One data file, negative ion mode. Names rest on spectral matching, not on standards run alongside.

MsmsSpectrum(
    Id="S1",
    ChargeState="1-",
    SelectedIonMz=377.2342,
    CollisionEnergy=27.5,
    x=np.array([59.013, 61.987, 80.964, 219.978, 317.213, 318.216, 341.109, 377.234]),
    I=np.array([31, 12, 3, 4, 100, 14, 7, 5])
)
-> Ion formula C22H33O5-; adduct and structure open. Class: Prenol lipids. Estimated probability 1.00.

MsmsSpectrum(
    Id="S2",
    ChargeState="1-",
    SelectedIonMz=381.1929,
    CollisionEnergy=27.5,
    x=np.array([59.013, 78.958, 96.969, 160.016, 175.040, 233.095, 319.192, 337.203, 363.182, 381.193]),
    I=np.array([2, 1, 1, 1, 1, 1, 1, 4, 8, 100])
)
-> Ion C20H29O7-, likely [M-H]- of C20H30O7; structure open. Estimated probability 0.95.

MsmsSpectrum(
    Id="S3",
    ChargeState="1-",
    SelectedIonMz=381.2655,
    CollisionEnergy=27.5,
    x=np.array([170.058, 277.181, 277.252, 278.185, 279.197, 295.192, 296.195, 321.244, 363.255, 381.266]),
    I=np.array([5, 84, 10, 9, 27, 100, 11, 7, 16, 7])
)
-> Ion C22H37O5-, likely [M-H]- of C22H38O5; structure open. Class: Fatty Acyls. Estimated probability 0.99.

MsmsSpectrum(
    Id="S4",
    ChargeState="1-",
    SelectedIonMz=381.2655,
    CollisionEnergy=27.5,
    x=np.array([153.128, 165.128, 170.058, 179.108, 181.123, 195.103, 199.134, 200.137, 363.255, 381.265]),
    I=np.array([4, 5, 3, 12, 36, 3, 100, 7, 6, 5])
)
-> Ion formula C22H37O5-; adduct and structure open. Estimated probability 1.00.

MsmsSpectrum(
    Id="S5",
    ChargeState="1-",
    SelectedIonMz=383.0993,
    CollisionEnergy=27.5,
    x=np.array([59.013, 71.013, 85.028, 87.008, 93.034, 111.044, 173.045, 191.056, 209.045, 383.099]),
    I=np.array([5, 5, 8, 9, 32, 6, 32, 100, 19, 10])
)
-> Ion C17H19O10-, likely [M-H]- of C17H20O10; structure open. Class: Organooxygen compounds. Estimated probability 0.98.

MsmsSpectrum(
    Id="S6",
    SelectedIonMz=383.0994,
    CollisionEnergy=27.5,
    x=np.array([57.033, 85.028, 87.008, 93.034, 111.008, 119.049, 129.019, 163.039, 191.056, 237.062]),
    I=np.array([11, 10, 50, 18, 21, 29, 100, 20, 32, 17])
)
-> Unassigned.

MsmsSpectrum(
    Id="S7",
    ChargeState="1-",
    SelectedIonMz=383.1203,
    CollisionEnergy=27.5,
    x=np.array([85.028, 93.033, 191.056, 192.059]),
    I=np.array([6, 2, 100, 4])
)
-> Ion formula C14H23O12-; adduct and structure open. Class: Organooxygen compounds. Estimated probability 1.00.

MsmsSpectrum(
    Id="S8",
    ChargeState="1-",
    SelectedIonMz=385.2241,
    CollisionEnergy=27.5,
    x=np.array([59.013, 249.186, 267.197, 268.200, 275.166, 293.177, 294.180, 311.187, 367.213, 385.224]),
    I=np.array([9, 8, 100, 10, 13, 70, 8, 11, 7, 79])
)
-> Ion formula C20H33O7-; adduct and structure open. Estimated probability 1.00.

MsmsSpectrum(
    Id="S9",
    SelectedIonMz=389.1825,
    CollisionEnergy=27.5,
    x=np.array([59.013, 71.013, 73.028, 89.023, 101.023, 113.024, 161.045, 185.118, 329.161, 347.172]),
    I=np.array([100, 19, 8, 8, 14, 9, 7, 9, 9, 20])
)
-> No confident match or formula.

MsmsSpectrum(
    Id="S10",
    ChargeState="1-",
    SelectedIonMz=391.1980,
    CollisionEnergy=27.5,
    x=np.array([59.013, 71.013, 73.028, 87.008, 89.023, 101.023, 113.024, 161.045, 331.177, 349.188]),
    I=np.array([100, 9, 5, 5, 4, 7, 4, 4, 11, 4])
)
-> C16H28O7, seen as [M+CH3COO]-. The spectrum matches 2-(hydroxymethyl)-6-[[(1R,4S)-2,2,4-trimethyl-3-oxabicyclo[2.2.2]octan-5-yl]oxy]oxane-3,4,5-triol, CC12CCC(CC1OC1OC(CO)C(O)C(O)C1O)C(C)(C)O2 (MSI level 2). Isomers are not excluded. Belongs to Organic oxygen compounds > Organooxygen compounds. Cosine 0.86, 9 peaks.

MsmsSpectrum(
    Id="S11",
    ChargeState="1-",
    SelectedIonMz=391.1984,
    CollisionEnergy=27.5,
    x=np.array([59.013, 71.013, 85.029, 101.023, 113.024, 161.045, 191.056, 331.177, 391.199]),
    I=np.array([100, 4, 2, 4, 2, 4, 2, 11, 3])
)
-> 2-(hydroxymethyl)-6-[[(1R,4S)-2,2,4-trimethyl-3-oxabicyclo[2.2.2]octan-5-yl]oxy]oxane-3,4,5-triol, C16H28O7, [M+CH3COO]-, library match (level 2). SMILES CC1(C)OC2(C)CCC1CC2OC1OC(CO)C(O)C(O)C1O A positional isomer or stereoisomer could give the same spectrum. Class: Organic oxygen compounds / Organooxygen compounds. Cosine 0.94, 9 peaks.

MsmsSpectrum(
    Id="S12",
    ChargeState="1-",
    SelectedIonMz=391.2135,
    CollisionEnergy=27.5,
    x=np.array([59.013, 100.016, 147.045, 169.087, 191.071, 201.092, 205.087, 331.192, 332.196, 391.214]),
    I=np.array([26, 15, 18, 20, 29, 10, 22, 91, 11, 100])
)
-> Ion formula C22H31O6-; adduct and structure open. Estimated probability 0.99.

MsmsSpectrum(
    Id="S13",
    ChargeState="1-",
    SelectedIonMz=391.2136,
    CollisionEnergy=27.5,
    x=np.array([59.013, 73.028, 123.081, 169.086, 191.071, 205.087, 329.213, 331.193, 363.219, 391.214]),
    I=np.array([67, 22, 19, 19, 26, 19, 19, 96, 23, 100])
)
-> Ion formula C22H31O6-; adduct and structure open. Estimated probability 0.99.

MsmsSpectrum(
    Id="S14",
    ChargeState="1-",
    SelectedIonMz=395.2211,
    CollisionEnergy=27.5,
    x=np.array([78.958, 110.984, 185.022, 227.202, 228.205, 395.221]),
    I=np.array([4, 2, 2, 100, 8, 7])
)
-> Ion C18H36O7P-, likely [M-H]- of C18H37O7P; structure open. Class: Glycerophospholipids. Estimated probability 0.98.
Structure candidates for C18H37O7P [M-H]-, most likely first: CCCCCCCCCCCCCC(=O)OCC(O)COP(=O)(O)OC (in silico) 14%; (2-methoxy-3-phosphonooxypropyl) tetradecanoate, CCCCCCCCCCCCCC(=O)OCC(COP(=O)(O)O)OC 5%; CCCCCCCCCCCCCC(=O)OC(CO)COP(=O)(O)OC (in silico) 4%; something else 77%

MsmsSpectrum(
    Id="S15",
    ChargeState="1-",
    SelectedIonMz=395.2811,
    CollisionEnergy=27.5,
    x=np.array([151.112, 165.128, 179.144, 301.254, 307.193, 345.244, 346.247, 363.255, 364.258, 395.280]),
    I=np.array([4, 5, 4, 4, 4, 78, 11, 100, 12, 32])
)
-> Ion C23H39O5-, likely [M-H]- of C23H40O5; structure open. Estimated probability 0.99.

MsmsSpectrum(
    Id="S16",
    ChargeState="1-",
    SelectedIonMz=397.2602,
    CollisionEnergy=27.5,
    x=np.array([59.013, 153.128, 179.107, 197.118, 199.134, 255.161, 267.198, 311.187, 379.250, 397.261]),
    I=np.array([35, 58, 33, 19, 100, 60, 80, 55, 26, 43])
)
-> Ion C22H37O6-, likely [M-H]- of C22H38O6; structure open. Estimated probability 0.96.

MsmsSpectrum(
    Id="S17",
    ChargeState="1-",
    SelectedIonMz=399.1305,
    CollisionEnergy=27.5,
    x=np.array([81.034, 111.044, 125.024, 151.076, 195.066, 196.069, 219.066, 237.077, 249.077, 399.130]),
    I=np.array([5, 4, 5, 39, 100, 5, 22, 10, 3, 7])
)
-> Ion C18H23O10-, likely [M-H]- of C18H24O10; structure open. Class: Organooxygen compounds. Estimated probability 0.99.

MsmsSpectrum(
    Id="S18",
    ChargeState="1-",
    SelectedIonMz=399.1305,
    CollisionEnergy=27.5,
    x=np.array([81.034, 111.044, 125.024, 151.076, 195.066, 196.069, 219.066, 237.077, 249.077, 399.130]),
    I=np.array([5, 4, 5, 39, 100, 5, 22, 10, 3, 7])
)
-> Ion C18H23O10-, likely [M-H]- of C18H24O10; structure open. Class: Organooxygen compounds. Estimated probability 0.99.

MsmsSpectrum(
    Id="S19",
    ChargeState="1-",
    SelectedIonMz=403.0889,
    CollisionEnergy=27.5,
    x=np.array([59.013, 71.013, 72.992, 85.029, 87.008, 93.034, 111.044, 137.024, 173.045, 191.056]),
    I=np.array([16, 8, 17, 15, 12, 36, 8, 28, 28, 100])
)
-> Ion C16H19O12-, likely [M-H]- of C16H20O12; structure open. Class: Organooxygen compounds. Estimated probability 0.99.

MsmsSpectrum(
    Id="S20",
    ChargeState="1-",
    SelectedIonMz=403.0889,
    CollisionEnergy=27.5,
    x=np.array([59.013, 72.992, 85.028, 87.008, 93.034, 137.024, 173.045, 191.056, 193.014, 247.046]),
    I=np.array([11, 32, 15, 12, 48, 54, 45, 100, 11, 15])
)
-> Ion C16H19O12-, likely [M-H]- of C16H20O12; structure open. Class: Organooxygen compounds. Estimated probability 0.99.

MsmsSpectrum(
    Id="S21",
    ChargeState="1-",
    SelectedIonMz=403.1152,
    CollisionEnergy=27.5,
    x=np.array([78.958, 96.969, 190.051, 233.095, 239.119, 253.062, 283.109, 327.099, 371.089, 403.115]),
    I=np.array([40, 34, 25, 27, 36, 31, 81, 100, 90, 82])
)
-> Ion C19H19N2O8-, likely [M-H]- of C19H20N2O8; structure open. Estimated probability 0.91.

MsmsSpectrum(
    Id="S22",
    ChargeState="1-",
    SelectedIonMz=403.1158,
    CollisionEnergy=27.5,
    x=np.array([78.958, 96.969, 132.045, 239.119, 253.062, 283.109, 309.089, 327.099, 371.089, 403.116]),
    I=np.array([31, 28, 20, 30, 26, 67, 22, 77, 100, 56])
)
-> Ion C19H19N2O8-, likely [M-H]- of C19H20N2O8; structure open. Estimated probability 0.91.

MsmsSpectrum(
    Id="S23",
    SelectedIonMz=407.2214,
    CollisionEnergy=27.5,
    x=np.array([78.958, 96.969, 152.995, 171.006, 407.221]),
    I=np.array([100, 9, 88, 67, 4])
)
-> Not annotated.

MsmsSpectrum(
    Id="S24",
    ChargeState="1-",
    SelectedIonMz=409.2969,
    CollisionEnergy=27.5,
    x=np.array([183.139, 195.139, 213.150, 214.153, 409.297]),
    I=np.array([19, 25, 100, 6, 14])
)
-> Ion formula C24H41O5-; adduct and structure open. Estimated probability 1.00.

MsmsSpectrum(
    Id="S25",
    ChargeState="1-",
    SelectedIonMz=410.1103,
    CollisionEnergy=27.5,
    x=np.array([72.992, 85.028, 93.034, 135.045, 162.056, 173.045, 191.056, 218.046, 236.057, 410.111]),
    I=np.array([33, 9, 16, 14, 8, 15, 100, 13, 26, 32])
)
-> Ion C18H20NO10-, likely [M-H]- of C18H21NO10; structure open. Class: Organooxygen compounds. Estimated probability 0.99.

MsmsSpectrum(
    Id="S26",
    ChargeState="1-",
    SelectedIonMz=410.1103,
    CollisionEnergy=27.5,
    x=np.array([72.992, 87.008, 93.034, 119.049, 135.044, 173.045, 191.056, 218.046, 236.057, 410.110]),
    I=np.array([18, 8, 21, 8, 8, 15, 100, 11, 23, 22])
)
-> Ion C18H20NO10-, likely [M-H]- of C18H21NO10; structure open. Class: Organooxygen compounds. Estimated probability 0.97.

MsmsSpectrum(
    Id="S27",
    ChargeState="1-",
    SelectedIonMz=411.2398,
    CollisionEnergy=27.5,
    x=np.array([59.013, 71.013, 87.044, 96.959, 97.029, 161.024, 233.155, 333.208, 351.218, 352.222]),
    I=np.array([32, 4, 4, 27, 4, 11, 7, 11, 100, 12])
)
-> Ion formula C22H35O7-; adduct and structure open. Class: Prenol lipids. Estimated probability 0.98.

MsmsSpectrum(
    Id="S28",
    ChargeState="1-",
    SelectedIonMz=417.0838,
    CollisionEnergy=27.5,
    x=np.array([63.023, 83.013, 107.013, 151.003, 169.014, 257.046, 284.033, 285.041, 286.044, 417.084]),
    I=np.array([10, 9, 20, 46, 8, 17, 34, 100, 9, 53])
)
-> Ion C20H17O10-, likely [M-H]- of C20H18O10; structure open. Class: Flavonoids. Estimated probability 0.99.
Structure candidates for C20H18O10 [M-H]-, most likely first: O=c1c(O)c(-c2ccc(O)cc2)oc2cc(O)cc(OC3OC(CO)C(O)C3O)c12 21%; O=c1c(O)c(-c2ccc(O)cc2)oc2cc(OC3OC(CO)C(O)C3O)cc(O)c12 (in silico) 4%; O=c1c(O)c(-c2ccc(O)cc2)oc2cc(OC3OCC(O)C(O)C3O)cc(O)c12 3%; Juglanin, O=c1c(OC2OC(CO)C(O)C2O)c(-c2ccc(O)cc2)oc2cc(O)cc(O)c12 3%; something else 69%

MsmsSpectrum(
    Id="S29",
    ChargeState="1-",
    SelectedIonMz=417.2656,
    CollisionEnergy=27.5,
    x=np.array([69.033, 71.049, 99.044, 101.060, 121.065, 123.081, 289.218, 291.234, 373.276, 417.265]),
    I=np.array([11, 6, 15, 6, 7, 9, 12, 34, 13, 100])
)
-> Ion C25H37O5-, likely [M-H]- of C25H38O5; structure open. Estimated probability 0.99.

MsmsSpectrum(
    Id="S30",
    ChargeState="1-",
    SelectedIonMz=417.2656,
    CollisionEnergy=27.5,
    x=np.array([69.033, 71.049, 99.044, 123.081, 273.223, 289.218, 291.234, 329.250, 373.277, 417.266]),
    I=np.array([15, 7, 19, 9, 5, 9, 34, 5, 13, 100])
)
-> Ion C25H37O5-, likely [M-H]- of C25H38O5; structure open. Estimated probability 0.98.

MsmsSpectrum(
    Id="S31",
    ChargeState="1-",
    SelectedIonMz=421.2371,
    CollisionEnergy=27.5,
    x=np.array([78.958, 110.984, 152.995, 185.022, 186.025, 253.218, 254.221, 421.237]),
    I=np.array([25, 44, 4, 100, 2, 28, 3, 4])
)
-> Ion C20H38O7P-, likely [M-H]- of C20H39O7P; structure open. Class: Glycerophospholipids. Estimated probability 0.93.
Structure candidates for C20H39O7P [M-H]-, most likely first: CCCCCCC=CCCCCCCCC(=O)OCC(O)COP(=O)(O)OC (in silico) 17%; something else 83%

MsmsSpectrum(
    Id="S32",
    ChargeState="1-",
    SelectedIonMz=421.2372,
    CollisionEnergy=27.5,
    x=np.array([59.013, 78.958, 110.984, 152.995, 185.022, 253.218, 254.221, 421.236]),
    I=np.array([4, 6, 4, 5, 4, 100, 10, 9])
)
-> Ion C20H38O7P-, likely [M-H]- of C20H39O7P; structure open. Class: Glycerophospholipids. Estimated probability 0.97.
Structure candidates for C20H39O7P [M-H]-, most likely first: CCCCCCC=CCCCCCCCC(=O)OCC(O)COP(=O)(O)OC (in silico) 17%; CCCCCCC=CCCCCCCCC(=O)OC(CO)COP(=O)(O)OC (in silico) 4%; something else 79%

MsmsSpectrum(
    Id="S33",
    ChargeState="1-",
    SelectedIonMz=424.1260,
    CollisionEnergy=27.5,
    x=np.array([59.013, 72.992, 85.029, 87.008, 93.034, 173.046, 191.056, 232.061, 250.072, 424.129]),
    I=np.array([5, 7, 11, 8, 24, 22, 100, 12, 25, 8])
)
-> Ion formula C19H22NO10-; adduct and structure open. Estimated probability 0.93.

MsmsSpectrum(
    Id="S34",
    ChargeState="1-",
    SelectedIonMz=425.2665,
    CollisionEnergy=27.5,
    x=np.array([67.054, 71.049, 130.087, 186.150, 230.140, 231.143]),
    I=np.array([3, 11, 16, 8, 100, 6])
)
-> Ion C22H37N2O6-, likely [M-H]- of C22H38N2O6; structure open. Class: Peptidomimetics. Estimated probability 0.95.
Structure candidates for C22H38N2O6 [M-H]-, most likely first: Angolide, CCC(C)C1N=C(O)C(C(C)C)OC(=O)C(C(C)CC)N=C(O)C(C(C)C)OC1=O 34%; CC(C)CC1NC(=O)C(C(C)C)OC(=O)C(CC(C)C)NC(=O)C(C(C)C)OC1=O (in silico) 6%; CC(C)C1OC(=O)C(C(C)C)N(C)C(=O)C(C(C)C)OC(=O)C(C(C)C)N(C)C1=O 6%; something else 54%

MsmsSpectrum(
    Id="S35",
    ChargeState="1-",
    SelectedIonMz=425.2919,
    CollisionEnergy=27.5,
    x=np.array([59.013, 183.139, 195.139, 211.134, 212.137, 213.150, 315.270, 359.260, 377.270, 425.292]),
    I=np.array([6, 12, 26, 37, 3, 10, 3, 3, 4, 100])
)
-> Ion formula C24H41O6-; adduct and structure open. Class: Fatty Acyls. Estimated probability 0.99.

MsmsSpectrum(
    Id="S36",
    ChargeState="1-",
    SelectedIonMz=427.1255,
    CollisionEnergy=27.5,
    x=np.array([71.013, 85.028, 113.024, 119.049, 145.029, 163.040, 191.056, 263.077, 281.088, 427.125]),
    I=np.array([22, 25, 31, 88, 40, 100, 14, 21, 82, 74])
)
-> Ion formula C19H23O11-; adduct and structure open. Class: Fatty Acyls. Estimated probability 1.00.

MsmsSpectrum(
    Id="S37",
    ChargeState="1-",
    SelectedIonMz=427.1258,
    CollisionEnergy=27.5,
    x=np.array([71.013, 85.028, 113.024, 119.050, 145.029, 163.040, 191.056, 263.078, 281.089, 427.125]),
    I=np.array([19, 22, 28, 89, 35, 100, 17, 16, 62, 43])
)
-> Ion formula C19H23O11-; adduct and structure open. Class: Fatty Acyls. Estimated probability 1.00.

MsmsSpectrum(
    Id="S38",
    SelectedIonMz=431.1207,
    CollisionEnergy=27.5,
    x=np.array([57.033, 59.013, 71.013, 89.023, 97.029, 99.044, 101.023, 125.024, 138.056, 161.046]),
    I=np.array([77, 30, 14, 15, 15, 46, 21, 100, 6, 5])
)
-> Not annotated.

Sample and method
Study organism: Solidago canadensis
Instrument: Q Exactive
Title: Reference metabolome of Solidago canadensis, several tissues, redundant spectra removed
